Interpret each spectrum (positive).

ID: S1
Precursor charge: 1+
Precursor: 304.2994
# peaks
58.065(324)[C3H8N+] 91.054(999)[C7H7+] 212.237(240)[C14H30N+ (C7H8 lost)] 304.299(482)[C21H38N+ (precursor)]
Annotation: The ion is C21H38N+. Confidence 1.00. RT = 9.1 min Energy setting: 50.

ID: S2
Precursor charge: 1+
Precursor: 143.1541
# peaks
44.050(78)[C2H6N+ (C6H13N lost)] 55.054(120)[C4H7+ (C4H12N2 lost)] 72.081(392)[C4H10N+ (C4H9N lost)] 88.921(84) 100.112(999)[C6H14N+ (C2H5N lost)]
Annotation: The ion is C8H19N2+. Confidence 1.00. RT = 9.1 min Energy setting: 50.

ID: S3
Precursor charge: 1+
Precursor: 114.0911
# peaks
44.049(999)[C2H6N+ (C4H6O lost)] 72.081(86)[C4H10N+ (C2H2O lost)] 86.071(78) 114.091(71)[C6H12NO+ (precursor)]
Annotation: The ion is C6H12NO+. Confidence 0.97. RT = 9.1 min Energy setting: 50.

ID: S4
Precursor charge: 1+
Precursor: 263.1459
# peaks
90.055(273)[C3H8NO2+] 132.077(999)[C4H10N3O2+] 160.968(125) 203.962(89)
Annotation: The ion is C8H19N6O4+. Confidence 0.99. RT = 9.1 min Energy setting: 50.

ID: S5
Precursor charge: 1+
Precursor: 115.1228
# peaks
44.050(85)[C2H6N+ (C4H9N lost)] 45.053(34) 55.054(269)[C4H7+ (C2H8N2 lost)] 70.065(65)[C4H8N+ (C2H7N lost)] 72.081(999)[C4H10N+ (C2H5N lost)] 98.096(51)[C6H12N+ (NH3 lost)] 115.122(105)[C6H15N2+ (precursor)]
Annotation: C6H15N2+; most likely C6H14N2 as [M+H]+. No structure assigned. Confidence 0.74. RT = 9.1 min Energy setting: 50.
Chance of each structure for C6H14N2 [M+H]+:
2,4,5-trimethylimidazolidine, CC1NC(C)C(C)N1, p=5%
2-methyl-1,3-diazepane, CC1NCCCCN1, p=4%
N'-ethenylbutane-1,4-diamine, C=CNCCCCN, p=4%
2-(aziridin-1-yl)-2-methylpropan-1-amine, CC(C)(CN)N1CC1, p=3%
other, p=84%

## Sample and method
Sample origin: Homo sapiens (uninfected)
Instrument: Thermo Orbitrap Exploris 240
Time: 12 h
Health: uninfected
Material: red blood cells
Dose: 41 µM
Sample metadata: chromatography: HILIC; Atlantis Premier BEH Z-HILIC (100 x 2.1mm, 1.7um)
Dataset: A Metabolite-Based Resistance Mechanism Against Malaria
